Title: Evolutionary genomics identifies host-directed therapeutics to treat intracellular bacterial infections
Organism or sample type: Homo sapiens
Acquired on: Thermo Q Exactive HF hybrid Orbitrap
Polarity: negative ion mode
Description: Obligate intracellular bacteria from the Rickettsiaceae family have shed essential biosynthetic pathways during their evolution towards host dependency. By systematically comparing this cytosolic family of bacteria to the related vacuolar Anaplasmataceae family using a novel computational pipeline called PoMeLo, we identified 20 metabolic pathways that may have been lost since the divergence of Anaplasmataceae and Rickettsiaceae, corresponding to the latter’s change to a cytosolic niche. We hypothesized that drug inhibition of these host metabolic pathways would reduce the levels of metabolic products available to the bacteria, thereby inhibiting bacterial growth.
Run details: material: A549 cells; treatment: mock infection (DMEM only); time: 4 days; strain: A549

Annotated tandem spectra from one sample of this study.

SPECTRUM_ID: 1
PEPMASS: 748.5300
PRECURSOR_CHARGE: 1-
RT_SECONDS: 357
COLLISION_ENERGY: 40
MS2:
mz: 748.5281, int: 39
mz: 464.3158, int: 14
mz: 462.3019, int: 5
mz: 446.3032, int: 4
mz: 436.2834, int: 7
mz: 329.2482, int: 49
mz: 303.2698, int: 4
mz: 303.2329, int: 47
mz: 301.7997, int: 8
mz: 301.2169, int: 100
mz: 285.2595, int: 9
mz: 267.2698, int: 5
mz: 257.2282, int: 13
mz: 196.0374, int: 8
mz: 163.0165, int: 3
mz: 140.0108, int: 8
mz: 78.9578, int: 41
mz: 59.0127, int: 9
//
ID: Ion formula C43H75NO7P-; adduct and structure open. Class: Glycerophospholipids. (p = 1.00).
Peak assignments: 140.0108: C2H7NO4P-; 196.0374: C5H11NO5P-; 257.2282: C19H29-; 267.2698: C18H35O-; 285.2595: C21H33-; 301.2169: C20H29O2-; 303.2329: C20H31O2-; 329.2482: C22H33O2-; 436.2834: C21H43NO6P-; 446.3032: C23H45NO5P-; 748.5281: precursor

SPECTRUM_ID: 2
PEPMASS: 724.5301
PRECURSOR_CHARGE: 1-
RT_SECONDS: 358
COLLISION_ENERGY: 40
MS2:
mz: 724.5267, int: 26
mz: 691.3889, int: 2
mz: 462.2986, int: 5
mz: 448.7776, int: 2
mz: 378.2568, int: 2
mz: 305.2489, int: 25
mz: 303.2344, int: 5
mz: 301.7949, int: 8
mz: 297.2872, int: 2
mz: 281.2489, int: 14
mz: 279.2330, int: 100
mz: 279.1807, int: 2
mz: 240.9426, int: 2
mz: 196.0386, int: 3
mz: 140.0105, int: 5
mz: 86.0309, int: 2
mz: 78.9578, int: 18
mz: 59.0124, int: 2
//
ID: Ion C41H75NO7P-, likely [M-H]- of C41H76NO7P; structure open. Class: Glycerophospholipids. (p = 0.96).
Peak assignments: 279.2330: C18H31O2-; 281.2489: C18H33O2-; 305.2489: C20H33O2-; 462.2986: C23H45NO6P-; 724.5267: precursor

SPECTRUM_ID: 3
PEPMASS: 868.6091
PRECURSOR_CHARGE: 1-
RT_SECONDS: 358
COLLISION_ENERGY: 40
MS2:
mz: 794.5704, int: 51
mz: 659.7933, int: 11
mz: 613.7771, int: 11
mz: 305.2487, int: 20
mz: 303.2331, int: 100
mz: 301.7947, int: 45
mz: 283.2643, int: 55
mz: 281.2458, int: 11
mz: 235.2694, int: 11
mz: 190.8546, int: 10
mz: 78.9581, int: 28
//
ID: [M+CH3COO]- of PC 18:0_20:4, C46H84NO8P (rule-based lipid annotation).
Peak assignments: 78.9581: O3P-; 283.2643: C18H35O2-; 303.2331: C20H31O2-; 305.2487: C20H33O2-; 794.5704: C45H81NO8P-

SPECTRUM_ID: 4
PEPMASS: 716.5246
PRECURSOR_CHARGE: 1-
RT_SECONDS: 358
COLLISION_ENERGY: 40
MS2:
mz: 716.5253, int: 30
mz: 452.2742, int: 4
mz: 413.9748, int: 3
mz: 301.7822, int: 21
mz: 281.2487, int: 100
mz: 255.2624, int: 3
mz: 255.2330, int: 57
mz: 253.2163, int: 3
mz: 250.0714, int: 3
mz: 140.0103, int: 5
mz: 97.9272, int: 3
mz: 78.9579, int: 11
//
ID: PE 16:0_18:1, C39H76NO8P, [M-H]-; phosphatidylethanolamine by its class-specific fragments.
Peak assignments: 255.2330: C16H31O2-; 281.2487: C18H33O2-; 716.5253: precursor

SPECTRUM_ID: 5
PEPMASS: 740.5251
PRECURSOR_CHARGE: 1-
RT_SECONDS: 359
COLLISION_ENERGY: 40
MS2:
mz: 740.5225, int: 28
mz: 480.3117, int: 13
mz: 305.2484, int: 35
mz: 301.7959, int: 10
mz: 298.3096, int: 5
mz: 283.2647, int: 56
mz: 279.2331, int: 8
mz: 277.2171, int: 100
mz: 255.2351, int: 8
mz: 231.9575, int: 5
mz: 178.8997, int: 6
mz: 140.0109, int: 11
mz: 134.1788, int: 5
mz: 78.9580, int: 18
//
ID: phosphatidylethanolamine; PE 18:0_18:3; C41H76NO8P; [M-H]-.
Peak assignments: 78.9580: O3P-; 140.0109: C2H7NO4P-; 277.2171: C18H29O2-; 279.2331: C18H31O2-; 283.2647: C18H35O2-; 305.2484: C20H33O2-; 740.5225: precursor

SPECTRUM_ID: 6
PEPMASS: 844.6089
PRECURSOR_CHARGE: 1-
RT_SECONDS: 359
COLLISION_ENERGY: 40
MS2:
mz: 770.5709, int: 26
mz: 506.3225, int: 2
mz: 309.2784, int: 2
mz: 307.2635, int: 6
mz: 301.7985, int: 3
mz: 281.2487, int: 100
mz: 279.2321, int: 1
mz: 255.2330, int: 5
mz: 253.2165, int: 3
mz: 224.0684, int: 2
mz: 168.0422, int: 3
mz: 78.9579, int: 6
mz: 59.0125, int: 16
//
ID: PC 18:1_18:1, C44H84NO8P, [M+CH3COO]-; phosphatidylcholine by its class-specific fragments. Double-bond positions are not determined.
Peak assignments: 255.2330: C16H31O2-; 281.2487: C18H33O2-; 307.2635: C20H35O2-; 770.5709: C43H81NO8P-

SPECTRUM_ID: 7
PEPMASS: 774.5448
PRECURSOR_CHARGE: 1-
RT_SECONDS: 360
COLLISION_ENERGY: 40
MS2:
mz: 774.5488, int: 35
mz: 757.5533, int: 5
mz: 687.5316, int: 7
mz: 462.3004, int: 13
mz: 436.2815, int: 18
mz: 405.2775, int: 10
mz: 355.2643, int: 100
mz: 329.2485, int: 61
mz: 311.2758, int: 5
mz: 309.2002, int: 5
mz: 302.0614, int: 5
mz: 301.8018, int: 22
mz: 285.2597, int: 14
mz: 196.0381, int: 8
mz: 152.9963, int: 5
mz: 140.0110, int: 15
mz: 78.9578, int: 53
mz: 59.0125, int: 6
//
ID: Ion C45H77NO7P-, likely [M-H]- of C45H78NO7P; structure open. (p = 0.95).
Peak assignments: 140.0110: C2H7NO4P-; 152.9963: C3H6O5P-; 196.0381: C5H11NO5P-; 329.2485: C22H33O2-; 355.2643: C24H35O2-; 405.2775: C21H42O5P-; 774.5488: precursor

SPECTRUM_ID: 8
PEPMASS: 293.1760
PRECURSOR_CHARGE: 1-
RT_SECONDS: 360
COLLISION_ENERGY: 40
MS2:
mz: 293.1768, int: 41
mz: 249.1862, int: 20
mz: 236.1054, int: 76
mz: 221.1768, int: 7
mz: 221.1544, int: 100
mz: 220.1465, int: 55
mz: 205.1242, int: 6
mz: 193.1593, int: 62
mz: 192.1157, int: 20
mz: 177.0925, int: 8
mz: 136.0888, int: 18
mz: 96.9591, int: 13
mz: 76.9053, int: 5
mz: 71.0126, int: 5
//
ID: Level 4: C17H25O4-.
Peak assignments: 136.0888: C9H12O-•; 177.0925: C11H13O2-; 192.1157: C12H16O2-•; 193.1593: C13H21O-; 220.1465: C14H20O2-•; 221.1544: C14H21O2-; 236.1054: C13H16O4-•; 249.1862: C16H25O2-; 293.1768: precursor

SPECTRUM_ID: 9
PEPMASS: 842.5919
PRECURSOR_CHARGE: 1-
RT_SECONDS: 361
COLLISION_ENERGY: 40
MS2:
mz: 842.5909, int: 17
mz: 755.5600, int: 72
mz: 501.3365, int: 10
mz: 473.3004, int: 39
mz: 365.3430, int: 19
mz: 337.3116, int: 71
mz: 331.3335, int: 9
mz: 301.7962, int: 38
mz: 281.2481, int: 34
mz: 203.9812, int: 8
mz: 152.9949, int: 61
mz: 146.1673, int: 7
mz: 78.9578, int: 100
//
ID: phosphatidylserine; PS 18:1_22:1; C46H86NO10P; [M-H]-. Chain lengths come from the fragments; sn-positions and double-bond positions are open.
Peak assignments: 152.9949: C3H6O5P-; 281.2481: C18H33O2-; 337.3116: C22H41O2-; 365.3430: C24H45O2-; 755.5600: C43H80O8P-; 842.5909: precursor

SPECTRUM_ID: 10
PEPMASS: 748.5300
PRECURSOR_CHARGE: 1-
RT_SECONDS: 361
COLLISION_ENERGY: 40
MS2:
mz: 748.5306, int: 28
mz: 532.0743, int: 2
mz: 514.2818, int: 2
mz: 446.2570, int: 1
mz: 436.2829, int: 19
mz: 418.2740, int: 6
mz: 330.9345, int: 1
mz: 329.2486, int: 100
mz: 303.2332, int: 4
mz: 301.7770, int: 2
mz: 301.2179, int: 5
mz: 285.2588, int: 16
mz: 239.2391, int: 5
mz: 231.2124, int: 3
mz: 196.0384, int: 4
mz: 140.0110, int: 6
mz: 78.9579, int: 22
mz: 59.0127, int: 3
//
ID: Ion formula C43H75NO7P-; adduct and structure open. Class: Glycerophospholipids. (p = 1.00).
Peak assignments: 140.0110: C2H7NO4P-; 285.2588: C21H33-; 301.2179: C20H29O2-; 329.2486: C22H33O2-; 436.2829: C21H43NO6P-; 748.5306: precursor

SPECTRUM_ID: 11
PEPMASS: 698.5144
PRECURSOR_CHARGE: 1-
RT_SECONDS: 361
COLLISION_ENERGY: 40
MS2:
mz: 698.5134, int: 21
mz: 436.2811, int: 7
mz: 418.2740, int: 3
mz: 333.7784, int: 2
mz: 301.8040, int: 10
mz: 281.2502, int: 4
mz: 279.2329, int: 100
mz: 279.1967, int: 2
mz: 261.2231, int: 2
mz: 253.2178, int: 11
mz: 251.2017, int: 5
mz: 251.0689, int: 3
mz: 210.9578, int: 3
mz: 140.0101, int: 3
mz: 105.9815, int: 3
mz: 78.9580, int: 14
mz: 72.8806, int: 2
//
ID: Ion C39H73NO7P-, likely [M-H]- of C39H74NO7P; structure open. Class: Glycerophospholipids. (p = 0.96).
Peak assignments: 251.2017: C16H27O2-; 253.2178: C16H29O2-; 279.2329: C18H31O2-; 698.5134: precursor

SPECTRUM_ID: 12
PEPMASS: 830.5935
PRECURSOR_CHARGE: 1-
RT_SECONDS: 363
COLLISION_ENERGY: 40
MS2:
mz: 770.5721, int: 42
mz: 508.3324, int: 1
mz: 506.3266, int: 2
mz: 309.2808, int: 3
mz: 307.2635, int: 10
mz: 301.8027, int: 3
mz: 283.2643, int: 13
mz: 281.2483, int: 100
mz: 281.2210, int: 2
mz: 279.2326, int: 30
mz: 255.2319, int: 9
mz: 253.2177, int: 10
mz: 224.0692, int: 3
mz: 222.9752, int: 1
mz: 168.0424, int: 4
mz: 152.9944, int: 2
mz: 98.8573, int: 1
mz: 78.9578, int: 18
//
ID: Lipid: PC 18:1_18:1 (C44H84NO8P, [M+HCOO]-).
Peak assignments: 168.0424: C4H11NO4P-; 253.2177: C16H29O2-; 255.2319: C16H31O2-; 279.2326: C18H31O2-; 281.2483: C18H33O2-; 283.2643: C18H35O2-; 307.2635: C20H35O2-

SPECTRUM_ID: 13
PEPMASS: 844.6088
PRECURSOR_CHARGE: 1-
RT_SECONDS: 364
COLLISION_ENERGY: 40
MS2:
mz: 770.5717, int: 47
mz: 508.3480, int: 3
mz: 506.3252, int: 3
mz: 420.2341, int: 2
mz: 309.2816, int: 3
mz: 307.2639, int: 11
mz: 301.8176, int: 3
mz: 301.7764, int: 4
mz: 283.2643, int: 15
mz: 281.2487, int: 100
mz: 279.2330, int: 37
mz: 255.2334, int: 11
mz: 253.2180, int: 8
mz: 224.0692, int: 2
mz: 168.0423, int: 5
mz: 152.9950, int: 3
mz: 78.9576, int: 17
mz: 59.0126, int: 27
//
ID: Head-group and chain ions give phosphatidylcholine: PC 18:1_18:1, C44H84NO8P, [M+CH3COO]-.
Peak assignments: 168.0423: C4H11NO4P-; 253.2180: C16H29O2-; 255.2334: C16H31O2-; 279.2330: C18H31O2-; 281.2487: C18H33O2-; 283.2643: C18H35O2-; 307.2639: C20H35O2-; 770.5717: C43H81NO8P-

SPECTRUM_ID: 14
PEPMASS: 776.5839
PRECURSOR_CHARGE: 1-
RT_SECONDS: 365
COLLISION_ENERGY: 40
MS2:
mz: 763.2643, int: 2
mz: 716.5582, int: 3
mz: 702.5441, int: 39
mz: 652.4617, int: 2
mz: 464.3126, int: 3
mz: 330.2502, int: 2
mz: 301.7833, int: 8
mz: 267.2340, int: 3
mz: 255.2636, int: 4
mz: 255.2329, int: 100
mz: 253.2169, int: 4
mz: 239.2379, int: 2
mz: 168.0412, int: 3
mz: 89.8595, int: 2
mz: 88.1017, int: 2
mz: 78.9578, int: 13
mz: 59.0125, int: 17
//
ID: Ion C42H83NO9P-, likely [M+CH3COO]- of C40H80NO7P; structure open. Class: Glycerophospholipids. (p = 0.93).
Peak assignments: 255.2329: C16H31O2-; 702.5441: C39H77NO7P-

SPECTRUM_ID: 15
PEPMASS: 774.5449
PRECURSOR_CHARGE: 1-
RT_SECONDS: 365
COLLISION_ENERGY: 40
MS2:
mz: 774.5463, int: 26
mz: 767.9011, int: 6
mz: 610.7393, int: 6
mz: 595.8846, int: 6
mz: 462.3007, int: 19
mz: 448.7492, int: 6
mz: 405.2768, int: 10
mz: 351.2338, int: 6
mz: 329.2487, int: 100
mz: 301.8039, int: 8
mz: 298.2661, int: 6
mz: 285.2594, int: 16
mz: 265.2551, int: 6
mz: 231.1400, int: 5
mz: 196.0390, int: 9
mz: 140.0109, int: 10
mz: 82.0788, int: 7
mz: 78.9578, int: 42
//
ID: Lipid PE O-40:7 (C45H78NO7P, [M-H]-); chains and positions are not fixed. (p = 0.95).
Peak assignments: 140.0109: C2H7NO4P-; 285.2594: C21H33-; 329.2487: C22H33O2-; 405.2768: C21H42O5P-; 774.5463: precursor

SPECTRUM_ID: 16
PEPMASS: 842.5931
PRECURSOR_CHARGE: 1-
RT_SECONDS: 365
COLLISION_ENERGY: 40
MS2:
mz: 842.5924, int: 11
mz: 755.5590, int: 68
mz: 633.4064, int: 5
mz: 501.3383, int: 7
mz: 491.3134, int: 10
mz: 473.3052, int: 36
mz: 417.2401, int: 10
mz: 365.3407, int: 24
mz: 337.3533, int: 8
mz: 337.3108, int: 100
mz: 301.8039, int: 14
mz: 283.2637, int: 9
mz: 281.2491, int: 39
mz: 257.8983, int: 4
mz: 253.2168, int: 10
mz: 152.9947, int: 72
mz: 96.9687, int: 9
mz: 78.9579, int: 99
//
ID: Head-group and chain ions give phosphatidylserine: PS 18:1_22:1, C46H86NO10P, [M-H]-. Double-bond positions are not determined.
Peak assignments: 96.9687: H2O4P-; 152.9947: C3H6O5P-; 253.2168: C16H29O2-; 281.2491: C18H33O2-; 283.2637: C18H35O2-; 337.3108: C22H41O2-; 417.2401: C21H38O6P-; 491.3134: C25H48O7P-; 755.5590: C43H80O8P-; 842.5924: precursor

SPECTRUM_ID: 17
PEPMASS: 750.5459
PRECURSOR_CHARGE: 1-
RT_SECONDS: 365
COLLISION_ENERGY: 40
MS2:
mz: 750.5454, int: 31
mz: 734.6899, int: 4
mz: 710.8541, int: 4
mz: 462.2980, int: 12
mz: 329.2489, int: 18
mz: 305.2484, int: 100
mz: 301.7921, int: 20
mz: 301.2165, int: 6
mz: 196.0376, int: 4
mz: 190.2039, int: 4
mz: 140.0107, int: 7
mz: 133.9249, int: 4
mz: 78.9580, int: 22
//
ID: Ion C43H77NO7P-, likely [M-H]- of C43H78NO7P; structure open. Class: Glycerophospholipids. (p = 0.97).
Peak assignments: 78.9580: O3P-; 140.0107: C2H7NO4P-; 196.0376: C5H11NO5P-; 301.2165: C20H29O2-; 305.2484: C20H33O2-; 329.2489: C22H33O2-; 462.2980: C23H45NO6P-; 750.5454: precursor

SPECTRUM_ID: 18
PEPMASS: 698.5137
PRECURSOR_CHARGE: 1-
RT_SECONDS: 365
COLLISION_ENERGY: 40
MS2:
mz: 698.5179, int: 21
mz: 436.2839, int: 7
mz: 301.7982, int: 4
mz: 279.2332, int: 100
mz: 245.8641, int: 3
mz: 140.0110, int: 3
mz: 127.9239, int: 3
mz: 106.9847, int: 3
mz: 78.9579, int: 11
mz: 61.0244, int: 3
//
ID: Ion C39H73NO7P-, likely [M-H]- of C39H74NO7P; structure open. Class: Glycerophospholipids. (p = 0.98).
Peak assignments: 279.2332: C18H31O2-; 436.2839: C21H43NO6P-; 698.5179: precursor

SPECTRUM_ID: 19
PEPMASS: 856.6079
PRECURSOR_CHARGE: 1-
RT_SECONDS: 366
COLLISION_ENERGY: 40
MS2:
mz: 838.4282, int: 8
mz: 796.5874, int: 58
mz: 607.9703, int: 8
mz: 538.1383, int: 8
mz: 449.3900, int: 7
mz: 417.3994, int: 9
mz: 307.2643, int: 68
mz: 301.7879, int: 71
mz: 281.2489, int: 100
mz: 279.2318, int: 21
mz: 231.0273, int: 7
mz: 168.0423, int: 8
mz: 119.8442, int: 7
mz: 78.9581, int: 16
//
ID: phosphatidylcholine; PC 18:1_20:2; C46H86NO8P; [M+HCOO]-.
Peak assignments: 78.9581: O3P-; 168.0423: C4H11NO4P-; 231.0273: C5H12O8P-; 279.2318: C18H31O2-; 281.2489: C18H33O2-; 307.2643: C20H35O2-; 796.5874: C45H83NO8P-

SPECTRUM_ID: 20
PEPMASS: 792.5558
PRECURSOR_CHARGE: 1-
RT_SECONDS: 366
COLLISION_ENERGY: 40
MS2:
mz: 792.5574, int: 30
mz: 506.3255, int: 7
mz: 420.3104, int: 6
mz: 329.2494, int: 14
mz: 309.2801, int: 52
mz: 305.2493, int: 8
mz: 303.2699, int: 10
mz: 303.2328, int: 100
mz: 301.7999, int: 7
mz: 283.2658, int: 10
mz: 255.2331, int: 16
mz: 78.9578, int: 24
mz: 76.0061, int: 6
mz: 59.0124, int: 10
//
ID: Ion C45H79NO8P-, likely [M-H]- of C45H80NO8P; structure open. Class: Glycerophospholipids. (p = 0.97).
Peak assignments: 255.2331: C16H31O2-; 303.2328: C20H31O2-; 303.2699: C21H35O-; 305.2493: C20H33O2-; 309.2801: C20H37O2-; 420.3104: C25H42NO4-; 506.3255: C25H49NO7P-; 792.5574: precursor

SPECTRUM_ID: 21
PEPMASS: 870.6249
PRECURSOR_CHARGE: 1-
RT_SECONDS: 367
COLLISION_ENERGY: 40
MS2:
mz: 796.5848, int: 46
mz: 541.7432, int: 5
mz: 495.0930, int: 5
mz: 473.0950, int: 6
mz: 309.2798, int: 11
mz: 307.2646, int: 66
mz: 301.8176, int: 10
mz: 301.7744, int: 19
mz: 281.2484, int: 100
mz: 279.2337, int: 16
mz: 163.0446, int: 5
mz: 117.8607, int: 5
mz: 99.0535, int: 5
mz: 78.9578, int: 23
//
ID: Lipid: PC 18:1_20:2 (C46H86NO8P, [M+CH3COO]-). Double-bond positions are not determined.
Peak assignments: 281.2484: C18H33O2-; 307.2646: C20H35O2-; 309.2798: C20H37O2-; 796.5848: C45H83NO8P-

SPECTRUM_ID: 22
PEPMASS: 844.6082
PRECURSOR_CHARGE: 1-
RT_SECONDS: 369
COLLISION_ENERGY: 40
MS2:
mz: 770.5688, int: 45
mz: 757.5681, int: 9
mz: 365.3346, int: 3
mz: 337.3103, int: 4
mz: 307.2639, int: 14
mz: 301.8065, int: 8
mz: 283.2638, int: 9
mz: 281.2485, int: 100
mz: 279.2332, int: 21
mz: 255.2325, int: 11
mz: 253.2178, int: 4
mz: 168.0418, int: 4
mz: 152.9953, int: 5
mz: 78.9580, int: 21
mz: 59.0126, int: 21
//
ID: Level 3: PC 18:1_18:1 | C44H84NO8P | [M+CH3COO]-. Double-bond positions are not determined.
Peak assignments: 78.9580: O3P-; 152.9953: C3H6O5P-; 253.2178: C16H29O2-; 255.2325: C16H31O2-; 279.2332: C18H31O2-; 281.2485: C18H33O2-; 283.2638: C18H35O2-; 307.2639: C20H35O2-; 770.5688: C43H81NO8P-

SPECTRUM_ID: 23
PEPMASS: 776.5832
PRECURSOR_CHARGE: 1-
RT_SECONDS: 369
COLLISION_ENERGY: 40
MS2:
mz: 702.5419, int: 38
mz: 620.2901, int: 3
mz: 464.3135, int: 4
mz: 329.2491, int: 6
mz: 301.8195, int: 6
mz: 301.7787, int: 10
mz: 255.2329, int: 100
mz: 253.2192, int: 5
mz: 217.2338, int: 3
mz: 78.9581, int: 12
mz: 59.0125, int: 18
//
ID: Ion C42H83NO9P-, likely [M+CH3COO]- of C40H80NO7P; structure open. Class: Glycerophospholipids. (p = 0.93).
Peak assignments: 78.9581: O3P-; 255.2329: C16H31O2-; 329.2491: C22H33O2-; 464.3135: C23H47NO6P-; 702.5419: C39H77NO7P-

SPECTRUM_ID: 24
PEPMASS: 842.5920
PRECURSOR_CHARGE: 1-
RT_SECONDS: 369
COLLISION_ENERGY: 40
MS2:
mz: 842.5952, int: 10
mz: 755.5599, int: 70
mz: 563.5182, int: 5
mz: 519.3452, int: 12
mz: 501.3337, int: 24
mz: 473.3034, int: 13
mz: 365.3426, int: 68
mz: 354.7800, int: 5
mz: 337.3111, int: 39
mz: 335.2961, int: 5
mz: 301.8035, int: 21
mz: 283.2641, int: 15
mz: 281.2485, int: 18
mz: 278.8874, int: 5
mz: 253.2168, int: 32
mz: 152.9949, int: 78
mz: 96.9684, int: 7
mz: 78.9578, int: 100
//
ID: Lipid: PS 40:2 (C46H86NO10P, [M-H]-).
Peak assignments: 152.9949: C3H6O5P-; 253.2168: C16H29O2-; 281.2485: C18H33O2-; 283.2641: C18H35O2-; 335.2961: C22H39O2-; 337.3111: C22H41O2-; 365.3426: C24H45O2-; 473.3034: C25H46O6P-; 501.3337: C27H50O6P-; 519.3452: C27H52O7P-; 755.5599: C43H80O8P-; 842.5952: precursor

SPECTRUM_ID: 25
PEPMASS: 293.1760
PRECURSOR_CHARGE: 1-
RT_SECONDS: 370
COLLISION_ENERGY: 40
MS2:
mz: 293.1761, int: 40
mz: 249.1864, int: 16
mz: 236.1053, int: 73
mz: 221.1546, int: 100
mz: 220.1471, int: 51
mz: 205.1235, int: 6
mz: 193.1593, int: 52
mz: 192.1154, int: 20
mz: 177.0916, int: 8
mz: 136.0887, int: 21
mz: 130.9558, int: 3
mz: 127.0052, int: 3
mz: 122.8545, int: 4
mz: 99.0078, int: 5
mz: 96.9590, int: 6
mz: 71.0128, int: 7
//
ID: The ion is best explained as C17H25O4-.
Peak assignments: 99.0078: C4H3O3-; 136.0887: C9H12O-•; 177.0916: C11H13O2-; 192.1154: C12H16O2-•; 193.1593: C13H21O-; 205.1235: C13H17O2-; 220.1471: C14H20O2-•; 221.1546: C14H21O2-; 236.1053: C13H16O4-•; 249.1864: C16H25O2-; 293.1761: precursor

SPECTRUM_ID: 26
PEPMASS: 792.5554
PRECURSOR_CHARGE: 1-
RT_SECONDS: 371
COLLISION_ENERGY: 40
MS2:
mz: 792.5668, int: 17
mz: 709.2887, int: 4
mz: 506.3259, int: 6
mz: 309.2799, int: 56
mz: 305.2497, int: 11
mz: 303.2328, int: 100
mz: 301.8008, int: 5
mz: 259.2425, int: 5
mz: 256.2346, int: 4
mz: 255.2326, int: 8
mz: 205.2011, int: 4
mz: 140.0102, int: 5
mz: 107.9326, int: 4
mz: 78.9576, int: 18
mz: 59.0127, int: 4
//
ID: Ion C45H79NO8P-, likely [M-H]- of C45H80NO8P; structure open. Class: Glycerophospholipids. (p = 0.96).
Peak assignments: 255.2326: C16H31O2-; 259.2425: C19H31-; 303.2328: C20H31O2-; 309.2799: C20H37O2-; 506.3259: C25H49NO7P-

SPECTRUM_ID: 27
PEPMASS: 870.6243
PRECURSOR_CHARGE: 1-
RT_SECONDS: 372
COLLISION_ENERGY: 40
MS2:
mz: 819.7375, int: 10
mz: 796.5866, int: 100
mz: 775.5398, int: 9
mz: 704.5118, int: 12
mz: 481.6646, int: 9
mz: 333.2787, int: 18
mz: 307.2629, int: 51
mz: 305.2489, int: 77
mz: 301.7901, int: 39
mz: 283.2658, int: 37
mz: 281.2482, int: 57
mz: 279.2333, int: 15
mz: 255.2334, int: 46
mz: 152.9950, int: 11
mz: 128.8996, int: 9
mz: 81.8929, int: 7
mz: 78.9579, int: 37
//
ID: PC 38:3, C46H86NO8P, [M+CH3COO]-; phosphatidylcholine by its class-specific fragments. Sum composition; the individual chains are not resolved.
Peak assignments: 152.9950: C3H6O5P-; 255.2334: C16H31O2-; 279.2333: C18H31O2-; 281.2482: C18H33O2-; 305.2489: C20H33O2-; 333.2787: C22H37O2-; 796.5866: C45H83NO8P-

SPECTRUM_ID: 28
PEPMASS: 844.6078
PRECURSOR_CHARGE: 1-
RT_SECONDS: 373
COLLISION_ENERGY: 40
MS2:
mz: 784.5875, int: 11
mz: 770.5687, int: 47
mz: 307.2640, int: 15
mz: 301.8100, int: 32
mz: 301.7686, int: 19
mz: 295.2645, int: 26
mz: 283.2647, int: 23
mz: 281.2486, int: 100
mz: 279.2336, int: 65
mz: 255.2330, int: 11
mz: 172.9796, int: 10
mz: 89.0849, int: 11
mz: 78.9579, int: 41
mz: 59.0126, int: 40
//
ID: Ion formula C46H87NO10P-; adduct and structure open. Class: Glycerophospholipids. (p = 0.98).
Peak assignments: 255.2330: C16H31O2-; 279.2336: C18H31O2-; 281.2486: C18H33O2-; 283.2647: C18H35O2-; 295.2645: C19H35O2-; 307.2640: C20H35O2-; 770.5687: C43H81NO8P-; 784.5875: C44H83NO8P-

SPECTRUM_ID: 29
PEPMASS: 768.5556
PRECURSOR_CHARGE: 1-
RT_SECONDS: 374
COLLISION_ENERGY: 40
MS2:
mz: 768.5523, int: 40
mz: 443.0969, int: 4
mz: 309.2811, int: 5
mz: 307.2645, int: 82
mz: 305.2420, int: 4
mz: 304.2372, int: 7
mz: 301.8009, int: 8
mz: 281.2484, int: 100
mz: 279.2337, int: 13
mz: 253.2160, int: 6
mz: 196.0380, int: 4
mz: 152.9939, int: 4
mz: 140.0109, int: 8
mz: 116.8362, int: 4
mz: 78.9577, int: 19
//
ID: [M-H]- of PE 18:1_20:2, C43H80NO8P (rule-based lipid annotation).
Peak assignments: 140.0109: C2H7NO4P-; 196.0380: C5H11NO5P-; 281.2484: C18H33O2-; 307.2645: C20H35O2-; 768.5523: precursor
